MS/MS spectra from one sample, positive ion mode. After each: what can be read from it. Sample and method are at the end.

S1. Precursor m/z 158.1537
dominant (> 50 %): m/z 158.1537 [C9H20NO+ (precursor)]
major (15–50 %): m/z 102.0916 [C5H12NO+ loss of C4H8]
minor (4–15 %): m/z 57.0706 [C4H9+], 106.9922, 125.0025
trace (≤ 4 %): m/z 55.9351, 58.0740, 72.0814, 78.9976, 90.9770, 97.0079, 98.0968, 103.0949, 113.9638, 116.1071, 128.9508, 131.9741, 135.9452
Result: Ion formula C9H20NO+; adduct and structure open. Retention 223 s.

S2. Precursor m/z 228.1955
dominant (> 50 %): m/z 95.0859 [C7H11+], 109.1014 [C8H13+], 175.1479 [C13H19+ loss of 2 H2O + NH3]
major (15–50 %): m/z 55.0550 [C4H7+], 67.0549 [C5H7+], 69.0705 [C5H9+], 81.0704 [C6H9+], 83.0860 [C6H11+], 97.1015 [C7H13+], 119.0856 [C9H11+], 133.1011 [C10H13+ loss of C3H13NO2], 193.1585 [C13H21O+ loss of H2O + NH3]
minor (4–15 %): m/z 93.0703 [C7H9+], 111.0806 [C7H11O+], 147.1166 [C11H15+ loss of C2H11NO2], 151.1480 [C11H19+ loss of C2H7NO2], 176.1513, 228.1954 [C13H26NO2+ (precursor)]
Result: Ion formula C13H26NO2+; adduct and structure open. Class: Fatty Acyls. Retention 240 s.

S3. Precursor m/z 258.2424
dominant (> 50 %): m/z 69.0705 [C5H9+], 97.1015 [C7H13+], 111.1170 [C8H15+], 214.1798 [C12H24NO2+ loss of C3H8]
major (15–50 %): m/z 55.0550 [C4H7+], 57.0706 [C4H9+], 71.0861 [C5H11+], 81.0704 [C6H9+], 83.0860 [C6H11+], 85.0653 [C5H9O+], 85.1016 [C6H13+], 95.0859 [C7H11+], 109.1013 [C8H13+], 125.1326 [C9H17+], 161.1322, 179.1428, 197.1532, 198.2213 [C13H28N+ loss of C2H4O2]
Result: Ion formula C15H32NO2+; adduct and structure open. Retention 220 s.

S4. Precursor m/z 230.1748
dominant (> 50 %): m/z 212.1643 [C12H22NO2+ loss of H2O]
major (15–50 %): m/z 69.0705 [C5H9+], 81.0704 [C6H9+], 83.0861 [C6H11+], 95.0859 [C7H11+], 149.1323 [C11H17+ loss of CH7NO3], 166.1589 [C11H20N+ loss of CH2O2 + H2O], 167.1430 [C11H19O+ loss of CH5NO2], 195.1377 [C12H19O2+ loss of H2O + NH3], 213.1679
minor (4–15 %): m/z 67.0549 [C5H7+], 71.0498 [C4H7O+], 93.0703 [C7H9+], 97.0652 [C6H9O+], 97.1015 [C7H13+], 107.0858 [C8H11+], 111.0806 [C7H11O+], 194.1536 [C12H20NO+ loss of 2 H2O]
Result: Level 3: related to the [M+H]+ ion of Dodecanedioic acid, O=C(O)CCCCCCCCCCC(=O)O, with +HN -O (-0.9840 Da). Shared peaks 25, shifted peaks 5. That gives C12H23NO3 ([M+H]+). The formula is firmer than the structure. Retention 198 s.

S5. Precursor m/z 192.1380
dominant (> 50 %): m/z 119.0492 [C8H7O+ loss of C4H11N], 192.1380 [C12H18NO+ (precursor)]
major (15–50 %): m/z 128.0192
minor (4–15 %): m/z 100.0760 [C5H10NO+ loss of C7H8], 120.0525, 135.0439, 135.1167 [C10H15+ loss of C2H3NO], 175.1480
trace (≤ 4 %): m/z 81.0704, 93.0703, 100.0248, 107.0857, 109.0648, 109.1014, 110.0089, 129.0200, 130.0168, 133.1011
Result: Ion formula C12H18NO+; adduct and structure open. Retention 219 s.

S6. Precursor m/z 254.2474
dominant (> 50 %): m/z 69.0705 [C5H9+], 83.0860 [C6H11+], 97.1015 [C7H13+], 111.1170 [C8H15+], 254.2474 [C16H32NO+ (precursor)]
major (15–50 %): m/z 55.0550 [C4H7+], 57.0706 [C4H9+], 60.0451 [C2H6NO+], 71.0861 [C5H11+], 81.0704 [C6H9+], 85.1017 [C6H13+], 95.0859 [C7H11+], 109.1013 [C8H13+], 121.1013 [C9H13+], 123.0805 [C8H11O+], 125.1324 [C9H17+], 137.0960 [C9H13O+], 212.2370 [C14H30N+ loss of C2H2O]
Result: Ion formula C16H32NO+; adduct and structure open. Retention 253 s.

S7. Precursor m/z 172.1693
dominant (> 50 %): m/z 172.1694 [C10H22NO+ (precursor)]
major (15–50 %): m/z 88.0761 [C4H10NO+ loss of C6H12], 100.1124 [C6H14N+ loss of C4H8O]
minor (4–15 %): m/z 57.0706 [C4H9+], 74.0606 [C3H8NO+ loss of C7H14], 102.0916 [C5H12NO+ loss of C5H10], 128.1433 [C8H18N+ loss of C2H4O], 142.1463
trace (≤ 4 %): m/z 60.0451 [C2H6NO+], 69.0705 [C5H9+], 71.0861 [C5H11+], 72.0814 [C4H10N+], 113.1075, 116.1072 [C6H14NO+ loss of C4H8], 122.0192, 143.1494, 148.9768, 150.0141
Result: Ion C10H22NO+, likely [M+H]+ of C10H21NO; structure open. Retention 265 s.
Structure candidates for C10H21NO [M+H]+, most likely first: 0.08 N,N-Dimethyloctanamide, CCCCCCCC(=O)N(C)C; 0.05 N-pentylpentanamide, CCCCCNC(=O)CCCC; 0.05 Decanamide, CCCCCCCCCC(N)=O; 0.82 something else

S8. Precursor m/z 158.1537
dominant (> 50 %): m/z 158.1537 [C9H20NO+ (precursor)]
major (15–50 %): m/z 102.0916 [C5H12NO+ loss of C4H8]
minor (4–15 %): m/z 57.0706 [C4H9+], 97.0079, 106.9921, 125.0025
trace (≤ 4 %): m/z 55.9351, 72.0814, 78.9976, 90.9770, 98.0968, 103.0949, 113.9637, 116.1071, 128.9507, 131.9741, 135.9453, 146.9611
Result: Ion formula C9H20NO+; adduct and structure open. Retention 213 s.

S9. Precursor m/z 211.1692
dominant (> 50 %): m/z 67.0549 [C5H7+], 71.0498 [C4H7O+], 80.9484, 81.0704 [C6H9+], 83.0860 [C6H11+], 93.0702 [C7H9+], 95.0858 [C7H11+], 107.0858 [C8H11+], 121.1013 [C9H13+ loss of C4H10O2], 135.1168 [C10H15+ loss of C3H8O2], 149.0597, 175.1478 [C13H19+ loss of 2 H2O]
major (15–50 %): m/z 69.0705 [C5H9+], 105.0701 [C8H9+], 109.1014 [C8H13+], 145.0425, 149.1322 [C11H17+ loss of C2H6O2], 177.1637
Result: Ion C13H23O2+, likely [M+H]+ of C13H22O2; structure open. Retention 177 s.

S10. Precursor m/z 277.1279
dominant (> 50 %): m/z 157.0494 [C7H9O4+]
major (15–50 %): m/z 80.9484
minor (4–15 %): m/z 105.0185 [C3H5O4+], 129.0182 [C5H5O4+], 133.0495 [C5H9O4+], 149.0232 [C8H5O3+], 158.0527, 219.0567
trace (≤ 4 %): m/z 69.0341, 69.0705, 81.0704, 90.9771, 95.0860, 115.0392, 123.0805, 139.0026, 203.0914, 241.1432
Result: C12H20O7, seen as [M+H]+; assigned to Triethyl citrate, CCOC(=O)CC(O)(CC(=O)OCC)C(=O)OCC. Retention 199 s.
Structure candidates for C12H20O7 [M+H]+, most likely first: 0.90 Triethyl citrate, CCOC(=O)CC(O)(CC(=O)OCC)C(=O)OCC; 0.10 something else

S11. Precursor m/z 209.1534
dominant (> 50 %): m/z 209.1534 [C13H21O2+ (precursor)]
major (15–50 %): m/z 57.0706 [C4H9+], 80.9483, 81.0704 [C6H9+], 85.0653 [C5H9O+], 93.0702 [C7H9+], 95.0859 [C7H11+], 107.0858 [C8H11+], 109.1015 [C8H13+], 119.0857 [C9H11+ loss of C4H10O2], 121.1013 [C9H13+ loss of C4H8O2], 133.1013 [C10H13+ loss of C3H8O2], 135.1169 [C10H15+ loss of C3H6O2], 137.0961 [C9H13O+ loss of C4H8O], 146.0296, 153.0911 [C9H13O2+ loss of C4H8], 175.1480
minor (4–15 %): m/z 109.0651 [C7H9O+]
Result: Ion formula C13H21O2+; adduct and structure open. Retention 215 s.

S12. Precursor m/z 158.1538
dominant (> 50 %): m/z 158.1537 [C9H20NO+ (precursor)]
major (15–50 %): m/z 102.0916 [C5H12NO+ loss of C4H8]
minor (4–15 %): m/z 57.0706 [C4H9+]
trace (≤ 4 %): m/z 55.9351, 72.0814, 78.9975, 90.9770, 97.0079, 103.0949, 106.9921, 113.9639, 116.1070, 125.0025, 128.9507
Result: Ion formula C9H20NO+; adduct and structure open. Retention 245 s.

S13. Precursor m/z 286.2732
dominant (> 50 %): m/z 57.0706 [C4H9+], 69.0705 [C5H9+], 83.0860 [C6H11+], 97.1015 [C7H13+]
major (15–50 %): m/z 55.0550 [C4H7+], 71.0861 [C5H11+], 81.0704 [C6H9+], 85.1016 [C6H13+], 95.0859 [C7H11+], 111.1170 [C8H15+], 125.1326 [C9H17+], 226.2527 [C15H32N+ loss of C2H4O2], 227.2367 [C15H31O+ loss of C2H5NO]
minor (4–15 %): m/z 67.0549 [C5H7+], 109.1014 [C8H13+], 121.1013 [C9H13+], 123.1168 [C9H15+], 286.2739 [C17H36NO2+ (precursor)]
Result: Ion formula C17H36NO2+; adduct and structure open. Retention 254 s.

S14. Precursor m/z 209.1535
dominant (> 50 %): m/z 209.1532 [C13H21O2+ (precursor)]
major (15–50 %): m/z 57.0706 [C4H9+], 69.0705 [C5H9+], 71.0498 [C4H7O+], 80.9483, 81.0704 [C6H9+], 93.0703 [C7H9+], 95.0859 [C7H11+], 107.0857 [C8H11+], 109.1014 [C8H13+], 121.1012 [C9H13+ loss of C4H8O2], 133.1011 [C10H13+ loss of C3H8O2], 135.1168 [C10H15+ loss of C3H6O2], 146.0296, 147.1168 [C11H15+ loss of C2H6O2], 151.1117 [C10H15O+ loss of C3H6O], 175.1480, 193.1586
Result: Ion formula C13H21O2+; adduct and structure open. Retention 204 s.

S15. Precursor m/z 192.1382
dominant (> 50 %): m/z 119.0493 [C8H7O+ loss of C4H11N], 128.0193, 192.1381 [C12H18NO+ (precursor)]
major (15–50 %): m/z 59.0499 [C3H7O+]
minor (4–15 %): m/z 100.0247, 100.0761 [C5H10NO+ loss of C7H8], 107.0859 [C8H11+ loss of C4H7NO], 110.0089, 120.0525, 129.0197, 130.0169, 133.1010 [C10H13+ loss of C2H5NO], 135.0438, 135.1167 [C10H15+ loss of C2H3NO], 142.9779, 146.0299, 170.9728, 175.1480
Result: Ion formula C12H18NO+; adduct and structure open. Class: Benzene and substituted derivatives. Retention 186 s.

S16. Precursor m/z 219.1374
dominant (> 50 %): m/z 219.1377 [C14H19O2+ (precursor)]
minor (4–15 %): m/z 57.0706 [C4H9+], 90.9770, 163.0751 [C10H11O2+ loss of C4H8]
trace (≤ 4 %): m/z 69.0705 [C5H9+], 81.0704 [C6H9+], 82.9454, 109.0651 [C7H9O+], 119.0855 [C9H11+], 121.1013 [C9H13+ loss of C5H6O2], 131.0855 [C10H11+ loss of C4H8O2], 133.1011 [C10H13+ loss of C4H6O2], 135.0804 [C9H11O+ loss of C5H8O], 173.1323 [C13H17+ loss of CH2O2], 177.1273 [C12H17O+ loss of C2H2O], 203.1791, 204.0966, 205.1221 [C13H17O2+ loss of CH2]
Result: Ion formula C14H19O2+; adduct and structure open. Retention 249 s.

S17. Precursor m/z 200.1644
dominant (> 50 %): m/z 81.0704 [C6H9+], 95.0859 [C7H11+]
major (15–50 %): m/z 67.0549 [C5H7+], 69.0705 [C5H9+], 71.0498 [C4H7O+], 85.0653 [C5H9O+], 121.1012 [C9H13+ loss of C2H9NO2], 123.1169 [C9H15+ loss of C2H7NO2], 128.1434, 128.9507, 131.9742, 135.9453, 147.1166 [C11H15+ loss of 2 H2O + NH3], 158.9612, 165.1273 [C11H17O+ loss of H2O + NH3], 183.1379 [C11H19O2+ loss of NH3]
minor (4–15 %): m/z 119.0855 [C9H11+ loss of C2H11NO2], 146.9611
Result: Ion formula C11H22NO2+; adduct and structure open. Retention 183 s.

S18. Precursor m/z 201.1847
dominant (> 50 %): m/z 81.0704 [C6H9+], 95.0859 [C7H11+], 109.1014 [C8H13+ loss of C4H12O2], 128.1434
major (15–50 %): m/z 55.0550 [C4H7+], 67.0549 [C5H7+], 69.0705 [C5H9+], 71.0497 [C4H7O+], 83.0860 [C6H11+], 97.1015 [C7H13+], 123.1169 [C9H15+ loss of C3H10O2], 165.1636 [C12H21+ loss of 2 H2O], 183.1741 [C12H23O+ loss of H2O]
minor (4–15 %): m/z 57.0706 [C4H9+], 85.0653 [C5H9O+], 96.0892, 99.0808 [C6H11O+], 110.1047
Result: Ion formula C12H25O2+; adduct and structure open. Retention 249 s.

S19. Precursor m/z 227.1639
dominant (> 50 %): m/z 90.9771, 209.1534 [C13H21O2+ loss of H2O]
major (15–50 %): m/z 210.1568
minor (4–15 %): m/z 57.0706 [C4H9+], 69.0705 [C5H9+], 71.0497 [C4H7O+], 81.0704 [C6H9+], 83.0860 [C6H11+], 93.0702 [C7H9+], 95.0860 [C7H11+], 97.1016 [C7H13+], 109.0651 [C7H9O+], 109.1014 [C8H13+], 121.1013 [C9H13+], 147.1167 [C11H15+ loss of C2H8O3], 153.0909 [C9H13O2+ loss of C4H10O], 158.9639, 227.1637 [C13H23O3+ (precursor)]
Result: Ion C13H23O3+, likely [M+H]+ of C13H22O3; structure open. Retention 205 s.

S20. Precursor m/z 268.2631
dominant (> 50 %): m/z 57.0706 [C4H9+], 69.0705 [C5H9+], 83.0860 [C6H11+], 268.2631 [C17H34NO+ (precursor)]
major (15–50 %): m/z 55.0550 [C4H7+], 60.0451 [C2H6NO+], 67.0548 [C5H7+], 71.0861 [C5H11+], 81.0704 [C6H9+], 85.1016 [C6H13+], 95.0859 [C7H11+], 97.1015 [C7H13+], 109.1014 [C8H13+], 111.1170 [C8H15+], 121.1012 [C9H13+], 226.2526 [C15H32N+ loss of C2H2O], 235.1328, 251.1998
Result: Ion formula C17H34NO+; adduct and structure open. Retention 270 s.

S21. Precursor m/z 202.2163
dominant (> 50 %): m/z 202.2163 [C12H28NO+ (precursor)]
major (15–50 %): m/z 128.1434 [C8H18N+ loss of C4H10O]
minor (4–15 %): m/z 57.0706 [C4H9+], 62.0608 [C2H8NO+], 71.0861 [C5H11+], 81.0704 [C6H9+], 84.9602, 85.1016 [C6H13+], 95.0858 [C7H11+], 105.0185, 125.0054, 129.0182, 133.0496, 157.0495, 184.2056 [C12H26N+ loss of H2O], 186.0496
trace (≤ 4 %): m/z 83.0860 [C6H11+], 109.1015 [C8H13+ loss of C4H15NO]
Result: Ion C12H28NO+, likely [M+H]+ of C12H27NO; structure open. Retention 212 s.

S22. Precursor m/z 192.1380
dominant (> 50 %): m/z 119.0493 [C8H7O+ loss of C4H11N], 192.1381 [C12H18NO+ (precursor)]
major (15–50 %): m/z 59.0499 [C3H7O+], 128.0193
minor (4–15 %): m/z 100.0246, 100.0760 [C5H10NO+ loss of C7H8], 110.0087, 120.0526, 129.0201, 130.0168, 133.1012 [C10H13+ loss of C2H5NO], 135.0439, 135.1167 [C10H15+ loss of C2H3NO], 175.1478
trace (≤ 4 %): m/z 57.0706, 107.0859, 109.1014, 146.0297
Result: Ion formula C12H18NO+; adduct and structure open. Class: Benzene and substituted derivatives. Retention 208 s.

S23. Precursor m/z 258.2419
dominant (> 50 %): m/z 57.0707 [C4H9+], 69.0705 [C5H9+], 83.0861 [C6H11+], 95.0859 [C7H11+], 97.1016 [C7H13+], 198.2216 [C13H28N+ loss of C2H4O2], 228.1958 [C13H26NO2+ loss of C2H6]
major (15–50 %): m/z 55.0550 [C4H7+], 67.0549 [C5H7+], 71.0861 [C5H11+], 81.0704 [C6H9+], 109.1014 [C8H13+], 111.1170 [C8H15+], 121.1011 [C9H13+], 123.1169 [C9H15+], 175.1481, 193.1585, 199.2055 [C13H27O+ loss of C2H5NO]
Result: Ion formula C15H32NO2+; adduct and structure open. Retention 241 s.

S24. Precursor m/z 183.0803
dominant (> 50 %): m/z 105.0338 [C7H5O+ benzoyl]
major (15–50 %): m/z 113.9638, 183.0803 [C13H11O+ (precursor)]
minor (4–15 %): m/z 71.0498, 81.0704, 84.9602, 95.0495 [C6H7O+ loss of C7H4], 95.0859, 106.0371, 109.1013, 131.9742, 141.9585, 159.9690
trace (≤ 4 %): m/z 57.0706, 72.9377, 83.0860, 117.9798, 123.1169
Result: C13H10O, seen as [M+H]+; assigned to Benzophenone, O=C(c1ccccc1)c1ccccc1. Retention 252 s.
Structure candidates for C13H10O [M+H]+, most likely first: 0.93 Benzophenone, O=C(c1ccccc1)c1ccccc1; 0.07 something else

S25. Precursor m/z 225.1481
dominant (> 50 %): m/z 90.9771, 91.0546 [C7H7+], 225.1482 [C13H21O3+ (precursor)]
major (15–50 %): m/z 57.0706 [C4H9+]
minor (4–15 %): m/z 69.0705 [C5H9+], 71.0498 [C4H7O+], 81.0704 [C6H9+], 83.0860 [C6H11+], 85.0653 [C5H9O+], 92.0580, 95.0859 [C7H11+], 107.0857 [C8H11+], 109.1015 [C8H13+], 127.0754 [C7H11O2+ loss of C6H10O], 148.0755, 162.0072, 171.1013 [C9H15O3+ loss of C4H6], 181.1009
Result: Ion formula C13H21O3+; adduct and structure open. Retention 250 s.

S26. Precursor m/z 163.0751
dominant (> 50 %): m/z 105.0337 [C7H5O+ loss of C3H6O]
major (15–50 %): m/z 100.0247, 163.0752 [C10H11O2+ (precursor)]
minor (4–15 %): m/z 57.0706, 81.0703 [C6H9+ loss of C4H2O2], 82.0143, 84.9602, 89.0601, 93.0703 [C7H9+ loss of C3H2O2], 95.0859, 106.0371, 107.0857 [C8H11+ loss of C2O2], 116.9663, 118.0349, 121.1013, 139.9820, 140.0296, 145.0646 [C10H9O+ loss of H2O]
Result: Ion C10H11O2+, likely [M+H]+ of C10H10O2; structure open. Retention 206 s.
Structure candidates, most likely first: 0.11 Benzoylacetone, CC(=O)CC(=O)c1ccccc1 as [M+H]+; 0.07 Allyl benzoate, C=CCOC(=O)c1ccccc1 as [M+H]+; 0.04 CC(C)C(=O)c1ccc(O)c(O)c1 as [M+H-H2O]+; 0.78 something else

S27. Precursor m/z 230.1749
dominant (> 50 %): m/z 212.1643 [C12H22NO2+ loss of H2O]
major (15–50 %): m/z 69.0705 [C5H9+], 71.0498 [C4H7O+], 81.0704 [C6H9+], 83.0861 [C6H11+], 93.0702 [C7H9+], 95.0860 [C7H11+], 97.1017 [C7H13+], 121.1013 [C9H13+], 149.1324 [C11H17+ loss of CH7NO3], 166.1590 [C11H20N+ loss of CH2O2 + H2O], 195.1378 [C12H19O2+ loss of H2O + NH3]
minor (4–15 %): m/z 85.0653 [C5H9O+], 97.0651 [C6H9O+], 107.0858 [C8H11+], 109.1014 [C8H13+], 135.1169 [C10H15+ loss of C2H9NO3], 194.1538 [C12H20NO+ loss of 2 H2O]
Result: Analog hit: Dodecanedioic acid | O=C(O)CCCCCCCCCCC(=O)O | [M+H]+ | delta -0.9840 | +HN -O. 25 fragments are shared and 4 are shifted. So [M+H]+ of C12H23NO3. Treat the relationship as a lead only. Retention 187 s.

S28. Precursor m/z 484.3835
dominant (> 50 %): m/z 89.0601 [C4H9O2+], 133.0858 [C6H13O3+], 283.1747 [C12H27O7+]
major (15–50 %): m/z 101.0600 [C5H9O2+], 177.1120 [C8H17O4+]
minor (4–15 %): m/z 284.1786
trace (≤ 4 %): m/z 87.0445, 90.0636, 97.1015, 117.0913, 123.0808, 134.0894, 195.1229, 230.2479, 239.1496, 371.2274, 380.4032, 462.7187
Result: Ion C24H54NO8+, likely [M+NH4]+ of C24H50O8; structure open. Retention 258 s.
Structure candidates for C24H50O8 [M+NH4]+, most likely first: 0.26 OCCCCCCCCCCCCOCCOCCOCCOCCOCCOCCO; 0.06 CCCCCCCCCCC(O)COCCOCCOCCOCCOCCOCCO; 0.68 something else

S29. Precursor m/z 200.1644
dominant (> 50 %): m/z 81.0704 [C6H9+], 95.0859 [C7H11+]
major (15–50 %): m/z 67.0549 [C5H7+], 69.0705 [C5H9+], 71.0497 [C4H7O+], 85.0653 [C5H9O+], 123.1169 [C9H15+ loss of C2H7NO2], 128.1434, 128.9507, 147.1167 [C11H15+ loss of 2 H2O + NH3], 165.1272 [C11H17O+ loss of H2O + NH3]
minor (4–15 %): m/z 91.0547 [C7H7+], 105.0701 [C8H9+ loss of C3H13NO2], 119.0856 [C9H11+ loss of C2H11NO2], 121.1012 [C9H13+ loss of C2H9NO2], 135.9452, 137.1324 [C10H17+ loss of CH5NO2], 183.1378 [C11H19O2+ loss of NH3]
Result: Ion formula C11H22NO2+; adduct and structure open. Retention 194 s.

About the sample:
Acquired on: Q Exactive
Sample metadata: run type: blank
Data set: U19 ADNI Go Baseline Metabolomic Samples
Tags: plasma
